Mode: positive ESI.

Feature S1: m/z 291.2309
m_z 67.055; rel 300; annotation C5H7+
m_z 69.070; rel 256; annotation C5H9+
m_z 79.054; rel 430; annotation C6H7+
m_z 81.070; rel 503; annotation C6H9+
m_z 93.070; rel 875; annotation C7H9+
m_z 95.085; rel 377; annotation C7H11+
m_z 105.070; rel 308; annotation C8H9+
m_z 107.086; rel 594; annotation C8H11+
m_z 119.086; rel 326; annotation C9H11+
m_z 121.101; rel 648; annotation C9H13+
m_z 133.101; rel 311; annotation C10H13+
m_z 135.117; rel 588; annotation C10H15+
m_z 147.117; rel 308; annotation C11H15+
m_z 149.133; rel 477; annotation C11H17+
m_z 161.132; rel 276; annotation C12H17+
m_z 163.148; rel 284; annotation C12H19+
m_z 259.205; rel 301; annotation C18H27O+ (loss of CH4O)
m_z 291.231; rel 999; annotation precursor
Annotation?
Composition C19H31O2+; not identified further. (p = 1.00). RT = 4.6 min

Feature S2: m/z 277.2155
m_z 67.055; rel 295; annotation C5H7+
m_z 69.070; rel 162; annotation C5H9+
m_z 79.054; rel 419; annotation C6H7+
m_z 81.070; rel 383; annotation C6H9+
m_z 83.085; rel 129; annotation C6H11+
m_z 91.054; rel 137; annotation C7H7+
m_z 93.070; rel 726; annotation C7H9+
m_z 95.086; rel 297; annotation C7H11+
m_z 105.070; rel 170; annotation C8H9+
m_z 107.085; rel 531; annotation C8H11+
m_z 109.101; rel 158; annotation C8H13+
m_z 119.085; rel 186; annotation C9H11+
m_z 121.101; rel 550; annotation C9H13+
m_z 133.101; rel 229; annotation C10H13+
m_z 135.117; rel 616; annotation C10H15+
m_z 147.117; rel 122; annotation C11H15+
m_z 149.132; rel 324; annotation C11H17+
m_z 277.216; rel 999; annotation precursor
What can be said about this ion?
Composition C18H29O2+; not identified further. (p = 1.00). RT = 4.5 min

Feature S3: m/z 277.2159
m_z 67.055; rel 239; annotation C5H7+
m_z 69.070; rel 210; annotation C5H9+
m_z 79.054; rel 240; annotation C6H7+
m_z 81.070; rel 339; annotation C6H9+
m_z 93.070; rel 646; annotation C7H9+
m_z 95.085; rel 252; annotation C7H11+
m_z 105.070; rel 88; annotation C8H9+
m_z 107.086; rel 407; annotation C8H11+
m_z 109.101; rel 78; annotation C8H13+
m_z 119.086; rel 155; annotation C9H11+
m_z 121.101; rel 334; annotation C9H13+
m_z 133.101; rel 168; annotation C10H13+
m_z 135.117; rel 307; annotation C10H15+
m_z 147.117; rel 170; annotation C11H15+
m_z 149.132; rel 205; annotation C11H17+
m_z 161.132; rel 92; annotation C12H17+
m_z 259.205; rel 95; annotation C18H27O+ (loss of H2O)
m_z 277.216; rel 999; annotation precursor
Annotation?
Composition C18H29O2+; not identified further. (p = 1.00). RT = 4.8 min

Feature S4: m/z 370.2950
m_z 67.055; rel 707; annotation C5H7+
m_z 69.070; rel 431; annotation C5H9+
m_z 71.086; rel 344; annotation C5H11+
m_z 81.070; rel 999; annotation C6H9+
m_z 83.085; rel 329; annotation C6H11+
m_z 89.060; rel 347
m_z 93.070; rel 486; annotation C7H9+
m_z 95.085; rel 753; annotation C7H11+
m_z 99.080; rel 275; annotation C6H11O+
m_z 107.086; rel 403; annotation C8H11+
m_z 109.101; rel 731; annotation C8H13+
m_z 121.101; rel 329; annotation C9H13+
m_z 133.086; rel 277
m_z 135.117; rel 468; annotation C10H15+
m_z 147.117; rel 278; annotation C11H15+
m_z 261.221; rel 350; annotation C18H29O+
m_z 279.231; rel 552; annotation C18H31O2+ (loss of C3H9NO2)
m_z 353.269; rel 629; annotation C21H37O4+ (loss of NH3)
Identity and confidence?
Likely formula C21H36O4 ([M+NH4]+, ion C21H40NO4+). (p = 0.92). RT = 4.4 min

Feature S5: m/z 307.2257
m_z 67.055; rel 244; annotation C5H7+
m_z 79.054; rel 269; annotation C6H7+
m_z 81.070; rel 506; annotation C6H9+
m_z 91.054; rel 241; annotation C7H7+
m_z 93.070; rel 362; annotation C7H9+
m_z 95.085; rel 338; annotation C7H11+
m_z 97.101; rel 244; annotation C7H13+
m_z 105.070; rel 357; annotation C8H9+
m_z 107.085; rel 999; annotation C8H11+
m_z 109.065; rel 231; annotation C7H9O+
m_z 119.086; rel 445; annotation C9H11+
m_z 121.101; rel 292; annotation C9H13+
m_z 125.096; rel 300; annotation C8H13O+
m_z 133.101; rel 420; annotation C10H13+
m_z 145.101; rel 261; annotation C11H13+
m_z 147.117; rel 360; annotation C11H15+
m_z 219.175; rel 240; annotation C15H23O+ (loss of C4H8O2)
m_z 275.200; rel 990; annotation C18H27O2+ (loss of CH4O)
Which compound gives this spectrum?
Composition C19H31O3+; not identified further. (p = 1.00). RT = 4.1 min

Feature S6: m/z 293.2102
m_z 67.055; rel 641; annotation C5H7+
m_z 79.054; rel 187; annotation C6H7+
m_z 81.070; rel 999; annotation C6H9+
m_z 93.070; rel 264; annotation C7H9+
m_z 95.085; rel 931; annotation C7H11+
m_z 105.070; rel 121; annotation C8H9+
m_z 107.085; rel 240; annotation C8H11+
m_z 109.101; rel 396; annotation C8H13+
m_z 119.086; rel 140; annotation C9H11+
m_z 121.101; rel 195; annotation C9H13+
m_z 123.117; rel 230; annotation C9H15+
m_z 131.085; rel 145; annotation C10H11+
m_z 133.101; rel 133; annotation C10H13+
m_z 135.117; rel 132; annotation C10H15+
m_z 137.132; rel 144; annotation C10H17+
m_z 149.096; rel 133; annotation C10H13O+
m_z 149.132; rel 123; annotation C11H17+
m_z 275.200; rel 230; annotation C18H27O2+ (loss of H2O)
What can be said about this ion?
Composition C18H29O3+; not identified further. (p = 1.00). RT = 4.3 min

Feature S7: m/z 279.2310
m_z 67.055; rel 768; annotation C5H7+
m_z 69.070; rel 136; annotation C5H9+
m_z 71.086; rel 110; annotation C5H11+
m_z 81.070; rel 999; annotation C6H9+
m_z 83.086; rel 80; annotation C6H11+
m_z 93.070; rel 125; annotation C7H9+
m_z 95.085; rel 997; annotation C7H11+
m_z 99.081; rel 110; annotation C6H11O+
m_z 107.085; rel 151; annotation C8H11+
m_z 109.101; rel 438; annotation C8H13+
m_z 121.101; rel 137; annotation C9H13+
m_z 123.117; rel 256; annotation C9H15+
m_z 131.085; rel 75; annotation C10H11+
m_z 135.117; rel 109; annotation C10H15+
m_z 137.132; rel 194; annotation C10H17+
m_z 147.117; rel 100; annotation C11H15+
m_z 173.132; rel 129
m_z 279.231; rel 480; annotation precursor
Which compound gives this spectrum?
Composition C18H31O2+; not identified further. Likely class: Fatty Acyls. (p = 1.00). RT = 4.3 min

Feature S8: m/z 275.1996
m_z 57.034; rel 130; annotation C3H5O+
m_z 67.054; rel 126; annotation C5H7+
m_z 79.054; rel 166; annotation C6H7+
m_z 81.070; rel 150; annotation C6H9+
m_z 91.054; rel 208; annotation C7H7+
m_z 93.070; rel 187; annotation C7H9+
m_z 105.070; rel 302; annotation C8H9+
m_z 107.086; rel 142; annotation C8H11+
m_z 119.086; rel 323; annotation C9H11+
m_z 131.086; rel 175; annotation C10H11+
m_z 133.101; rel 367; annotation C10H13+
m_z 145.101; rel 165; annotation C11H13+
m_z 147.117; rel 264; annotation C11H15+
m_z 149.096; rel 252; annotation C10H13O+
m_z 159.117; rel 131; annotation C12H15+
m_z 219.174; rel 869; annotation C15H23O+ (loss of C3H4O)
m_z 257.190; rel 158; annotation C18H25O+ (loss of H2O)
m_z 275.200; rel 999; annotation precursor
Annotation?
Composition C18H27O2+; not identified further. Likely class: Fatty Acyls. Possibly formed in the source. (p = 1.00). RT = 4.9 min

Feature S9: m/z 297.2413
m_z 67.055; rel 592; annotation C5H7+
m_z 69.070; rel 364; annotation C5H9+
m_z 71.086; rel 593; annotation C5H11+
m_z 81.070; rel 921; annotation C6H9+
m_z 83.086; rel 261; annotation C6H11+
m_z 93.070; rel 219; annotation C7H9+
m_z 95.085; rel 773; annotation C7H11+
m_z 97.101; rel 480; annotation C7H13+
m_z 99.080; rel 561; annotation C6H11O+
m_z 107.085; rel 333; annotation C8H11+
m_z 109.101; rel 551; annotation C8H13+
m_z 121.101; rel 241; annotation C9H13+
m_z 123.117; rel 250; annotation C9H15+
m_z 125.096; rel 406; annotation C8H13O+
m_z 135.117; rel 311; annotation C10H15+
m_z 147.117; rel 321; annotation C11H15+
m_z 261.221; rel 339; annotation C18H29O+ (loss of 2 H2O)
m_z 279.231; rel 999; annotation C18H31O2+ (loss of H2O)
Best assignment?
Composition C18H33O3+; not identified further. (p = 1.00). RT = 4.1 min

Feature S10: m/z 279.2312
m_z 67.055; rel 694; annotation C5H7+
m_z 69.070; rel 186; annotation C5H9+
m_z 71.086; rel 300; annotation C5H11+
m_z 81.070; rel 999; annotation C6H9+
m_z 93.070; rel 167; annotation C7H9+
m_z 95.085; rel 914; annotation C7H11+
m_z 99.080; rel 226; annotation C6H11O+
m_z 107.086; rel 168; annotation C8H11+
m_z 109.101; rel 423; annotation C8H13+
m_z 121.101; rel 153; annotation C9H13+
m_z 123.117; rel 253; annotation C9H15+
m_z 135.117; rel 151; annotation C10H15+
m_z 137.133; rel 214; annotation C10H17+
m_z 147.117; rel 230; annotation C11H15+
m_z 149.023; rel 338
m_z 173.132; rel 129
m_z 261.221; rel 144; annotation C18H29O+ (loss of H2O)
m_z 279.231; rel 711; annotation precursor
Annotation?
Composition C18H31O2+; not identified further. Likely class: Fatty Acyls. (p = 1.00). RT = 5.0 min

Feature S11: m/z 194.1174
m_z 58.066; rel 167; annotation C3H8N+
m_z 89.060; rel 98
m_z 107.049; rel 27; annotation C7H7O+ (loss of C4H9NO)
m_z 111.968; rel 19
m_z 133.086; rel 21
m_z 135.044; rel 539; annotation C8H7O2+ (loss of C3H9N)
m_z 136.047; rel 18
m_z 194.117; rel 999; annotation precursor
Identity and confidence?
Composition C11H16NO2+; not identified further. (p = 1.00). RT = 4.7 min.
Ranked candidates for C11H16NO2 [M]+: (4-carboxyphenyl)methyl-trimethylazanium, C[N+](C)(C)Cc1ccc(C(=O)O)cc1 15%; not listed 85%

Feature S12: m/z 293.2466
m_z 67.055; rel 636; annotation C5H7+
m_z 69.070; rel 96; annotation C5H9+
m_z 81.070; rel 973; annotation C6H9+
m_z 83.086; rel 71; annotation C6H11+
m_z 93.070; rel 104; annotation C7H9+
m_z 95.085; rel 999; annotation C7H11+
m_z 107.085; rel 99; annotation C8H11+
m_z 109.101; rel 451; annotation C8H13+
m_z 121.101; rel 114; annotation C9H13+
m_z 123.117; rel 289; annotation C9H15+
m_z 135.117; rel 104; annotation C10H15+
m_z 137.132; rel 161; annotation C10H17+
m_z 149.132; rel 89; annotation C11H17+
m_z 159.117; rel 68; annotation C12H15+
m_z 173.133; rel 101
m_z 243.211; rel 93; annotation C18H27+ (loss of CH6O2)
m_z 261.221; rel 96; annotation C18H29O+ (loss of CH4O)
m_z 293.246; rel 207; annotation precursor
Which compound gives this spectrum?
Composition C19H33O2+; not identified further. Likely class: Fatty Acyls. (p = 1.00). RT = 4.9 min

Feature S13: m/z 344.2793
m_z 67.054; rel 805; annotation C5H7+
m_z 69.070; rel 445; annotation C5H9+
m_z 71.086; rel 395; annotation C5H11+
m_z 79.054; rel 468; annotation C6H7+
m_z 81.070; rel 999; annotation C6H9+
m_z 83.086; rel 436; annotation C6H11+
m_z 93.070; rel 843; annotation C7H9+
m_z 95.085; rel 698; annotation C7H11+
m_z 107.085; rel 502; annotation C8H11+
m_z 109.101; rel 671; annotation C8H13+
m_z 119.085; rel 376; annotation C9H11+
m_z 121.101; rel 508; annotation C9H13+
m_z 133.101; rel 396; annotation C10H13+
m_z 135.117; rel 380; annotation C10H15+
m_z 139.112; rel 647; annotation C9H15O+
m_z 149.132; rel 375; annotation C11H17+
m_z 173.117; rel 580; annotation C9H17O3+
m_z 277.216; rel 871; annotation C18H29O2+ (loss of CH9NO2)
Best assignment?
Composition C19H38NO4+; not identified further. Likely class: Fatty Acyls. (p = 1.00). RT = 4.5 min

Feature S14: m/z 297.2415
m_z 57.070; rel 266; annotation C4H9+
m_z 67.055; rel 524; annotation C5H7+
m_z 69.070; rel 203; annotation C5H9+
m_z 71.086; rel 999; annotation C5H11+
m_z 81.070; rel 883; annotation C6H9+
m_z 93.070; rel 208; annotation C7H9+
m_z 95.086; rel 757; annotation C7H11+
m_z 99.080; rel 765; annotation C6H11O+
m_z 109.101; rel 523; annotation C8H13+
m_z 121.101; rel 202; annotation C9H13+
m_z 123.117; rel 305; annotation C9H15+
m_z 147.117; rel 493; annotation C11H15+
m_z 163.148; rel 202; annotation C12H19+
m_z 165.127; rel 199; annotation C11H17O+
m_z 169.122; rel 714; annotation C10H17O2+
m_z 183.138; rel 313; annotation C11H19O2+
m_z 261.221; rel 259; annotation C18H29O+ (loss of 2 H2O)
m_z 279.231; rel 818; annotation C18H31O2+ (loss of H2O)
Annotation?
Composition C18H33O3+; not identified further. (p = 1.00). RT = 4.7 min

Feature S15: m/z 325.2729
m_z 67.055; rel 603; annotation C5H7+
m_z 69.070; rel 293; annotation C5H9+
m_z 71.086; rel 380; annotation C5H11+
m_z 81.070; rel 808; annotation C6H9+
m_z 83.086; rel 339; annotation C6H11+
m_z 93.070; rel 424; annotation C7H9+
m_z 95.085; rel 999; annotation C7H11+
m_z 99.080; rel 371; annotation C6H11O+
m_z 107.086; rel 242; annotation C8H11+
m_z 109.101; rel 487; annotation C8H13+
m_z 119.086; rel 328; annotation C9H11+
m_z 121.101; rel 270; annotation C9H13+
m_z 137.096; rel 441
m_z 147.117; rel 244; annotation C11H15+
m_z 151.112; rel 238
m_z 155.106; rel 437
m_z 275.200; rel 269
m_z 293.210; rel 435
What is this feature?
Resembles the [M+H]+ spectrum of FA 18:2;O (m/z 297.2424); the precursor differs by +C2H4. That gives C20H36O3 ([M+H]+). Likely change: C2H4 more (chain two carbons longer, or two methyls). The link is tentative. RT = 4.6 min

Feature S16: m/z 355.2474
m_z 57.070; rel 495; annotation C4H9+
m_z 67.055; rel 590; annotation C5H7+
m_z 69.070; rel 744; annotation C5H9+
m_z 81.070; rel 999; annotation C6H9+
m_z 83.086; rel 673; annotation C6H11+
m_z 89.060; rel 483
m_z 93.070; rel 498; annotation C7H9+
m_z 95.085; rel 888; annotation C7H11+
m_z 97.101; rel 616; annotation C7H13+
m_z 107.085; rel 627; annotation C8H11+
m_z 109.101; rel 505; annotation C8H13+
m_z 119.086; rel 618; annotation C9H11+
m_z 121.101; rel 515; annotation C9H13+
m_z 133.101; rel 577; annotation C10H13+
m_z 137.060; rel 596
m_z 147.117; rel 509; annotation C11H15+
m_z 231.211; rel 660
m_z 277.212; rel 524
Identity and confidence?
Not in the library, but it fragments like FA 20:3;O2 offset by +15.9949 = +O. That gives C20H34O5 ([M+H]+). The formula is firmer than the structure. RT = 4.9 min

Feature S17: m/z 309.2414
m_z 67.055; rel 603; annotation C5H7+
m_z 71.086; rel 892; annotation C5H11+
m_z 79.054; rel 355; annotation C6H7+
m_z 81.070; rel 474; annotation C6H9+
m_z 83.086; rel 273; annotation C6H11+
m_z 93.070; rel 521; annotation C7H9+
m_z 95.085; rel 356; annotation C7H11+
m_z 97.101; rel 406; annotation C7H13+
m_z 99.080; rel 781; annotation C6H11O+
m_z 107.085; rel 547; annotation C8H11+
m_z 109.101; rel 376; annotation C8H13+
m_z 121.101; rel 316; annotation C9H13+
m_z 125.096; rel 437; annotation C8H13O+
m_z 135.117; rel 348; annotation C10H15+
m_z 151.112; rel 565; annotation C10H15O+
m_z 161.132; rel 270; annotation C12H17+
m_z 163.112; rel 255; annotation C11H15O+
m_z 277.216; rel 999; annotation C18H29O2+ (loss of CH4O)
Annotation?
Composition C19H33O3+; not identified further. Likely class: Fatty Acyls. (p = 1.00). RT = 4.3 min

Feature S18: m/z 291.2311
m_z 67.055; rel 366; annotation C5H7+
m_z 79.054; rel 427; annotation C6H7+
m_z 81.070; rel 447; annotation C6H9+
m_z 93.070; rel 983; annotation C7H9+
m_z 95.086; rel 414; annotation C7H11+
m_z 105.070; rel 303; annotation C8H9+
m_z 107.085; rel 673; annotation C8H11+
m_z 119.085; rel 439; annotation C9H11+
m_z 121.101; rel 609; annotation C9H13+
m_z 133.101; rel 337; annotation C10H13+
m_z 135.117; rel 543; annotation C10H15+
m_z 147.117; rel 346; annotation C11H15+
m_z 161.133; rel 310; annotation C12H17+
m_z 175.148; rel 342; annotation C13H19+
m_z 217.195; rel 349; annotation C16H25+ (loss of C3H6O2)
m_z 241.195; rel 305; annotation C18H25+ (loss of CH6O2)
m_z 259.205; rel 382; annotation C18H27O+ (loss of CH4O)
m_z 291.231; rel 999; annotation precursor
Which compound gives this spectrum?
Composition C19H31O2+; not identified further. Likely class: Fatty Acyls. (p = 1.00). RT = 4.4 min

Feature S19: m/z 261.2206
m_z 67.054; rel 178; annotation C5H7+
m_z 79.054; rel 156; annotation C6H7+
m_z 81.070; rel 257; annotation C6H9+
m_z 93.070; rel 331; annotation C7H9+
m_z 95.085; rel 226; annotation C7H11+
m_z 105.070; rel 147; annotation C8H9+
m_z 107.086; rel 247; annotation C8H11+
m_z 121.101; rel 218; annotation C9H13+
m_z 131.085; rel 182; annotation C10H11+
m_z 135.117; rel 171; annotation C10H15+
m_z 145.101; rel 173; annotation C11H13+
m_z 147.117; rel 351; annotation C11H15+
m_z 149.133; rel 207; annotation C11H17+
m_z 159.117; rel 139; annotation C12H15+
m_z 163.148; rel 146; annotation C12H19+ (loss of C6H10O)
m_z 173.133; rel 142; annotation C13H17+ (loss of C5H12O)
m_z 243.210; rel 481; annotation C18H27+ (loss of H2O)
m_z 261.221; rel 999; annotation precursor
Best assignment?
Composition C18H29O+; not identified further. Likely class: Fatty Acyls. (p = 1.00). RT = 4.1 min

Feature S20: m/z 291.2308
m_z 67.055; rel 212; annotation C5H7+
m_z 81.070; rel 381; annotation C6H9+
m_z 91.054; rel 226; annotation C7H7+
m_z 93.070; rel 260; annotation C7H9+
m_z 95.085; rel 379; annotation C7H11+
m_z 105.070; rel 338; annotation C8H9+
m_z 107.085; rel 176; annotation C8H11+
m_z 119.085; rel 676; annotation C9H11+
m_z 133.101; rel 702; annotation C10H13+
m_z 147.117; rel 385; annotation C11H15+
m_z 151.075; rel 174; annotation C9H11O2+
m_z 161.132; rel 207; annotation C12H17+
m_z 165.091; rel 297; annotation C10H13O2+
m_z 179.106; rel 204; annotation C11H15O2+
m_z 231.211; rel 400; annotation C17H27+ (loss of C2H4O2)
m_z 245.226; rel 666; annotation C18H29+ (loss of CH2O2)
m_z 273.221; rel 180; annotation C19H29O+ (loss of H2O)
m_z 291.231; rel 999; annotation precursor
Best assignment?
Composition C19H31O2+; not identified further. (p = 1.00). RT = 5.1 min

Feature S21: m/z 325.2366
m_z 55.055; rel 92; annotation C4H7+
m_z 67.055; rel 193; annotation C5H7+
m_z 69.070; rel 366; annotation C5H9+
m_z 71.086; rel 137; annotation C5H11+
m_z 81.070; rel 284; annotation C6H9+
m_z 83.086; rel 84; annotation C6H11+
m_z 93.070; rel 98; annotation C7H9+
m_z 95.085; rel 302; annotation C7H11+
m_z 97.101; rel 90; annotation C7H13+
m_z 99.080; rel 120; annotation C6H11O+
m_z 107.086; rel 106; annotation C8H11+
m_z 109.101; rel 164; annotation C8H13+
m_z 121.101; rel 85; annotation C9H13+
m_z 123.117; rel 91; annotation C9H15+
m_z 125.096; rel 87; annotation C8H13O+
m_z 293.211; rel 999
m_z 293.246; rel 86
m_z 294.214; rel 85
Identity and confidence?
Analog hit: FA 18:2;O | [M+H]+ | delta +27.9949 | +CO. Likely C19H32O4, observed as [M+H]+. The formula is firmer than the structure. RT = 4.8 min

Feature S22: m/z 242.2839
m_z 57.070; rel 443; annotation C4H9+
m_z 69.070; rel 10
m_z 71.086; rel 326; annotation C5H11+
m_z 85.101; rel 196; annotation C6H13+
m_z 242.284; rel 999; annotation precursor
Which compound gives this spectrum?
Composition C16H36N+; not identified further. (p = 1.00). RT = 4.4 min

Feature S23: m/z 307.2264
m_z 57.070; rel 307; annotation C4H9+
m_z 67.054; rel 645; annotation C5H7+
m_z 81.070; rel 999; annotation C6H9+
m_z 83.086; rel 294; annotation C6H11+
m_z 91.054; rel 263; annotation C7H7+
m_z 93.070; rel 401; annotation C7H9+
m_z 95.049; rel 332; annotation C6H7O+
m_z 95.086; rel 893; annotation C7H11+
m_z 107.085; rel 357; annotation C8H11+
m_z 109.101; rel 421; annotation C8H13+
m_z 119.086; rel 328; annotation C9H11+
m_z 121.101; rel 294; annotation C9H13+
m_z 125.096; rel 277; annotation C8H13O+
m_z 149.096; rel 420; annotation C10H13O+
m_z 177.128; rel 264; annotation C12H17O+
m_z 179.143; rel 376
m_z 275.200; rel 566; annotation C18H27O2+ (loss of CH4O)
m_z 307.226; rel 846; annotation precursor
Identity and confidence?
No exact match. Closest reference: FA 18:3 methyl ester ([M+H]+ 293.2475), shifted by +13.9793 (+O -H2). So [M+H]+ of C19H30O3. Most simply CH2 oxidized to a carbonyl, position undetermined. Treat the relationship as a lead only. RT = 4.8 min

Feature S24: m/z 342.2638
m_z 69.070; rel 329; annotation C5H9+
m_z 79.054; rel 276; annotation C6H7+
m_z 81.070; rel 338; annotation C6H9+
m_z 93.070; rel 370; annotation C7H9+
m_z 95.086; rel 306; annotation C7H11+
m_z 97.101; rel 507; annotation C7H13+
m_z 105.070; rel 328; annotation C8H9+
m_z 107.085; rel 999; annotation C8H11+
m_z 119.086; rel 386; annotation C9H11+
m_z 125.096; rel 745; annotation C8H13O+
m_z 133.101; rel 311; annotation C10H13+
m_z 147.117; rel 423; annotation C11H15+
m_z 159.117; rel 336; annotation C12H15+
m_z 185.132; rel 285; annotation C14H17+
m_z 203.127; rel 566; annotation C10H19O4+
m_z 257.189; rel 298; annotation C18H25O+ (loss of CH11NO3)
m_z 275.200; rel 982; annotation C18H27O2+ (loss of CH9NO2)
m_z 289.215; rel 316; annotation C19H29O2+ (loss of 2 H2O + NH3)
Identity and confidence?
Likely formula C19H32O4 ([M+NH4]+, ion C19H36NO4+). (p = 0.94). RT = 4.1 min

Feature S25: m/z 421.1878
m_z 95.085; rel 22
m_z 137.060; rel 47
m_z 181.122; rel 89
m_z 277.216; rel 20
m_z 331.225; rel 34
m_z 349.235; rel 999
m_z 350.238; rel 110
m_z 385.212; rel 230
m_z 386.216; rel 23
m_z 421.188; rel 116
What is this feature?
No annotation. RT = 4.6 min

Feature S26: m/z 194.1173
m_z 58.066; rel 165; annotation C3H8N+
m_z 81.070; rel 14
m_z 89.060; rel 85
m_z 95.049; rel 27; annotation C6H7O+ (loss of C5H9NO)
m_z 107.049; rel 25; annotation C7H7O+ (loss of C4H9NO)
m_z 133.086; rel 18
m_z 135.044; rel 507; annotation C8H7O2+ (loss of C3H9N)
m_z 135.117; rel 18
m_z 136.047; rel 18
m_z 167.070; rel 35
m_z 194.117; rel 999; annotation precursor
Best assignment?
Composition C11H16NO2+; not identified further. (p = 0.99). RT = 4.1 min.
Ranked candidates: (3-carboxyphenyl)methyl-trimethylazanium, C[N+](C)(C)Cc1cccc(C(=O)O)c1 as [M]+ 22%; (4-carboxyphenyl)methyl-trimethylazanium, C[N+](C)(C)Cc1ccc(C(=O)O)cc1 as [M]+ 17%; 1,3-Benzodioxolylbutanamine, CCC(N)Cc1ccc2c(c1)OCO2 as [M+H]+ 11%; C[N+](C)(C)CC(=O)c1ccc(O)cc1 as [M]+ (in silico) 3%; not listed 47%

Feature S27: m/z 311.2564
m_z 67.055; rel 669; annotation C5H7+
m_z 69.070; rel 439; annotation C5H9+
m_z 71.086; rel 615; annotation C5H11+
m_z 81.070; rel 999; annotation C6H9+
m_z 83.086; rel 277; annotation C6H11+
m_z 93.070; rel 216; annotation C7H9+
m_z 95.086; rel 967; annotation C7H11+
m_z 97.101; rel 444; annotation C7H13+
m_z 99.080; rel 515; annotation C6H11O+
m_z 107.086; rel 320; annotation C8H11+
m_z 109.101; rel 549; annotation C8H13+
m_z 123.117; rel 258; annotation C9H15+
m_z 125.096; rel 427; annotation C8H13O+
m_z 135.117; rel 285; annotation C10H15+
m_z 137.132; rel 231; annotation C10H17+
m_z 147.117; rel 362; annotation C11H15+
m_z 261.221; rel 291; annotation C18H29O+ (loss of CH6O2)
m_z 279.231; rel 790; annotation C18H31O2+ (loss of CH4O)
Identity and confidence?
Composition C19H35O3+; not identified further. Likely class: Fatty Acyls. (p = 1.00). RT = 4.7 min

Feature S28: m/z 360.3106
m_z 67.055; rel 465; annotation C5H7+
m_z 69.070; rel 378; annotation C5H9+
m_z 71.086; rel 235; annotation C5H11+
m_z 81.070; rel 999; annotation C6H9+
m_z 83.086; rel 284; annotation C6H11+
m_z 93.070; rel 230; annotation C7H9+
m_z 95.085; rel 887; annotation C7H11+
m_z 97.101; rel 275; annotation C7H13+
m_z 99.080; rel 227; annotation C6H11O+
m_z 107.085; rel 266; annotation C8H11+
m_z 109.101; rel 459; annotation C8H13+
m_z 123.117; rel 282; annotation C9H15+
m_z 137.132; rel 259; annotation C10H17+
m_z 147.117; rel 313; annotation C11H15+
m_z 261.221; rel 271; annotation C18H29O+ (loss of C2H13NO3)
m_z 279.231; rel 397; annotation C18H31O2+ (loss of C2H11NO2)
m_z 293.247; rel 533; annotation C19H33O2+ (loss of CH9NO2)
m_z 325.274; rel 413; annotation C20H37O3+ (loss of H2O + NH3)
Identity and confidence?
Likely formula C20H38O4 ([M+NH4]+, ion C20H42NO4+). Likely class: Fatty Acyls. (p = 0.95). RT = 4.9 min

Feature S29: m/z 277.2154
m_z 67.055; rel 213; annotation C5H7+
m_z 69.070; rel 122; annotation C5H9+
m_z 79.054; rel 186; annotation C6H7+
m_z 81.070; rel 267; annotation C6H9+
m_z 91.054; rel 103; annotation C7H7+
m_z 93.070; rel 465; annotation C7H9+
m_z 95.085; rel 218; annotation C7H11+
m_z 105.070; rel 123; annotation C8H9+
m_z 107.085; rel 299; annotation C8H11+
m_z 109.101; rel 163; annotation C8H13+
m_z 119.085; rel 134; annotation C9H11+
m_z 121.101; rel 284; annotation C9H13+
m_z 133.101; rel 138; annotation C10H13+
m_z 135.117; rel 279; annotation C10H15+
m_z 147.117; rel 156; annotation C11H15+
m_z 149.132; rel 195; annotation C11H17+
m_z 161.132; rel 113; annotation C12H17+
m_z 277.216; rel 999; annotation precursor
Annotation?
Composition C18H29O2+; not identified further. Possibly formed in the source. (p = 1.00). RT = 4.6 min

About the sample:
Source given for the study: environmental samples
Mass spectrometer: Q Exactive
Preparation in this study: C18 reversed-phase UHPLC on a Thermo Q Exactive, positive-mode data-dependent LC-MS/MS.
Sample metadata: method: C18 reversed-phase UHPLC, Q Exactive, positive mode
Data set: EMP 500 Metabolomics
Accession: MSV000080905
